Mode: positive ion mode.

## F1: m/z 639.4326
72.0812:9[C4H10N+] 86.0965:19[C5H12N+] 100.1122:100[C6H14N+] 146.1178:3 154.1230:3 172.1336:4[C9H18NO2+] 200.1655:3 228.1601:10[C12H22NO3+] 285.2183:7[C15H29N2O3+] 299.2335:15[C16H31N2O3+] 327.2288:17[C17H31N2O4+] 440.3122:3 458.3207:4 611.4383:8[C32H59N4O7+]
What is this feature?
C33H59N4O8+; most likely C33H58N4O8 as [M+H]+. No structure assigned. Likely class: Peptidomimetics. tR 443 s.
Candidates for C33H58N4O8 [M+H]+, with the chance of each: Sporidesmolide-I, CC(C)CC1N=C(O)C(C(C)C)N=C(O)C(C(C)C)OC(=O)C(CC(C)C)N(C)C(=O)C(C(C)C)N=C(O)C(C(C)C)OC1=O: 0.30; CC(C)CC1NC(=O)C(C(C)C)NC(=O)CC(C)COC(=O)C(CC(C)C)N(C)C(=O)C(C(C)C)NC(=O)C(C(C)C)OC1=O: 0.15; not listed: 0.55

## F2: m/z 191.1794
55.0549:5[C4H7+] 69.0702:16[C5H9+] 81.0703:8[C6H9+] 83.0856:11[C6H11+] 93.0699:11[C7H9+] 95.0856:48[C7H11+] 97.1013:8[C7H13+] 107.0855:27[C8H11+] 109.1013:22[C8H13+] 121.1013:51[C9H13+] 133.0651:6 135.1170:36[C10H15+] 149.1324:7[C11H17+] 191.1796:100[precursor]
What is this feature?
Ion formula C14H23+; adduct and structure open. tR 455 s.

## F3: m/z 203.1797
81.0701:6[C6H9+] 95.0855:15[C7H11+] 105.0703:13[C8H9+] 107.0858:6[C8H11+] 109.1013:19[C8H13+] 111.9685:21 112.9670:7 119.0858:26[C9H11+] 129.9791:13 130.9774:7 133.1013:34[C10H13+] 147.1169:43[C11H15+] 161.1325:12[C12H17+] 203.1799:100[precursor]
Which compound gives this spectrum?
Ion formula C15H23+; adduct and structure open. tR 455 s.

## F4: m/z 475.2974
57.0704:16[C4H9+] 251.0470:70[C12H12O4P+] 252.0505:5 307.1098:67[C16H20O4P+] 308.1131:5 363.1725:100[C20H28O4P+] 364.1763:12 419.2346:14[C24H36O4P+] 420.2350:2
What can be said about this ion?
C28H44O4P+; most likely C28H43O4P as [M+H]+. No structure assigned. Likely class: Organic phosphoric acids and derivatives. tR 476 s.
Candidates for C28H43O4P [M+H]+, with the chance of each: bis(2,4-ditert-butylphenyl) hydrogen phosphate, CC(C)(C)c1ccc(OP(=O)(O)Oc2ccc(C(C)(C)C)cc2C(C)(C)C)c(C(C)(C)C)c1: 0.30; bis(2,6-ditert-butylphenyl) hydrogen phosphate, CC(C)(C)c1cccc(C(C)(C)C)c1OP(=O)(O)Oc1c(C(C)(C)C)cccc1C(C)(C)C: 0.07; CC(C)(C)CC(C)(C)c1ccc(OP(=O)(O)Oc2ccc(C(C)(C)CC(C)(C)C)cc2)cc1: 0.04; bis(3,5-ditert-butylphenyl) hydrogen phosphate, CC(C)(C)c1cc(OP(=O)(O)Oc2cc(C(C)(C)C)cc(C(C)(C)C)c2)cc(C(C)(C)C)c1: 0.03; not listed: 0.56

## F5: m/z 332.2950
57.0705:7[C4H9+] 69.0706:3 71.0861:3 85.1019:3 89.0796:3 95.0858:6[C7H11+] 105.0700:100[C8H9+] 122.0965:64[C8H12N+] 123.0995:4 232.9793:3 332.2955:61[precursor]
Which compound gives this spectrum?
C22H38NO+; most likely C22H37NO as [M+H]+. No structure assigned. Likely class: Fatty Acyls. tR 482 s.
Candidates for C22H37NO [M+H]+, with the chance of each: phenylethylamide 331, CCCCCCCCCCCCCC(=O)NCCc1ccccc1: 0.30; not listed: 0.70

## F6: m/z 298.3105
57.0704:11[C4H9+] 71.0859:6[C5H11+] 81.0700:3[C6H9+] 83.0859:4[C6H11+] 85.1011:5[C6H13+] 89.0601:4 95.0854:4[C7H11+] 97.1359:3 139.0734:6 209.0787:4 228.2323:16[C14H30NO+] 242.2481:4[C15H32NO+] 257.2477:6 298.3112:100[precursor]
What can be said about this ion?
Ion formula C19H40NO+; adduct and structure open. tR 488 s.

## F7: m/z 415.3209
69.0703:21 107.0858:8[C8H11+] 109.1012:9[C8H13+] 119.0856:27[C9H11+] 121.1013:14[C9H13+] 123.0415:8 133.1011:8[C10H13+] 147.1168:12[C11H15+] 157.1013:22[C12H13+] 159.1172:14[C12H15+] 253.1954:56[C19H25+] 271.2060:100[C19H27O+] 272.2095:10 415.3199:19[precursor]
Identity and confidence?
Formula C27H42O3, ion [M+H]+. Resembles diosgenin (CC1CCC2(OC1)OC1CC3C4CC=C5CC(O)CCC5(C)C4CCC3(C)C1C2C) but not peak for peak; possibly an isomer. Class: Lipids and lipid-like molecules / Prenol lipids. tR 489 s.

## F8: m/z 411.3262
57.0704:10[C4H9+] 69.0703:42[C5H9+] 81.0703:12[C6H9+] 83.0856:17[C6H11+] 95.0856:19[C7H11+] 109.1018:10[C8H13+] 123.0416:13 173.0960:84[C12H13O+] 175.1116:29[C12H15O+] 181.0834:10 191.1067:100[C12H15O2+] 215.1435:10[C15H19O+] 393.3151:28[C28H41O+] 411.3242:47[precursor]
Identity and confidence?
Ion formula C28H43O2+; adduct and structure open. Likely class: Steroids and steroid derivatives. tR 494 s.

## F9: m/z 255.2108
81.0700:3[C6H9+] 93.0699:3[C7H9+] 95.0855:5[C7H11+] 105.0697:3[C8H9+] 107.0856:4[C8H11+] 109.1011:5[C8H13+] 123.0417:4 145.1014:6[C11H13+] 147.1167:11[C11H15+] 159.1170:10[C12H15+] 161.1323:7[C12H17+] 173.1326:8[C13H17+] 181.0834:4 255.2110:100[precursor]
Best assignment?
Ion formula C19H27+; adduct and structure open. Likely class: Steroids and steroid derivatives. tR 500 s.
Candidates for C19H30O2 [M+H-2H2O]+, with the chance of each: CC12C=CCC1C1C(O)CC3CC(O)CCC3(C)C1CC2: 0.10; not listed: 0.90

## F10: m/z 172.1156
53.0307:5 57.0704:100[C4H9+] 59.9908:34[CH2NS+] 85.8938:5 89.0708:8 99.1214:5 105.9668:5 116.0529:29[C5H10NS+] 116.0705:5 149.9409:6
What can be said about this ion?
C9H18NS+; most likely C9H17NS as [M+H]+. No structure assigned. Likely class: Isothiocyanates. tR 501 s.
Candidates for C9H17NS [M+H]+, with the chance of each: 2-isothiocyanato-2,4,4-trimethylpentane, CC(C)(C)CC(C)(C)N=C=S: 0.11; CC(C)CCCCCN=C=S (in silico): 0.05; 1-isothiocyanato-2,4,4-trimethylpentane, CC(CN=C=S)CC(C)(C)C: 0.05; not listed: 0.79

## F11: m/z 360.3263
57.0704:6[C4H9+] 81.0701:6[C6H9+] 105.0700:100[C8H9+] 122.0966:65[C8H12N+] 123.0414:6 360.3260:67[precursor]
Annotation?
C24H42NO+; most likely C24H41NO as [M+H]+. No structure assigned. Likely class: Fatty Acyls. tR 517 s.
Candidates for C24H41NO [M+H]+, with the chance of each: C16 0 N-Acyl 2-phenylethylamine, CCCCCCCCCCCCCCCC(=O)NCCc1ccccc1: 0.30; not listed: 0.70

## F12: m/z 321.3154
55.0548:17[C4H7+] 57.0705:16[C4H9+] 69.0703:42[C5H9+] 81.0702:29[C6H9+] 83.0858:54[C6H11+] 95.0857:44[C7H11+] 97.1012:49[C7H13+] 109.1014:25[C8H13+] 111.1167:20[C8H15+] 121.1011:16[C9H13+] 123.1169:15[C9H15+] 184.8889:20 303.3046:27[C22H39+] 321.3156:100[precursor]
Annotation?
Ion formula C22H41O+; adduct and structure open. Likely class: Fatty Acyls. tR 539 s.

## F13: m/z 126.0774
55.0547:2 57.0456:3[C2H5N2+] 69.0703:3 79.0550:2 81.0702:6 84.0558:8[C3H6N3+] 85.0511:13 97.0653:3 108.0554:4 126.0776:100[precursor]
Annotation?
Ion formula C4H8N5+; adduct and structure open. Likely class: Triazines. tR 573 s.

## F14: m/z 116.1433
56.0500:2 57.0340:1 58.0657:1 59.0609:3 60.0561:1 70.0655:1 72.0559:2 72.0812:1 73.0764:2 74.0603:3 74.0967:43[C4H12N+] 98.0714:9 99.0547:1 116.1435:100[precursor]
Best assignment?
C7H18N+; most likely C7H17N as [M+H]+. No structure assigned. Likely class: Organonitrogen compounds. tR 710 s.

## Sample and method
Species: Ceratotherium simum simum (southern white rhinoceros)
Instrument: Q Exactive
Sex: male
Method: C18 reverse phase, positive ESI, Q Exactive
Material: feces
Health: healthy
Extract: methanol-water (1:1)
Study: SD Zoo - Rhino fecal samples 2019
Tags: Rhino, fecal
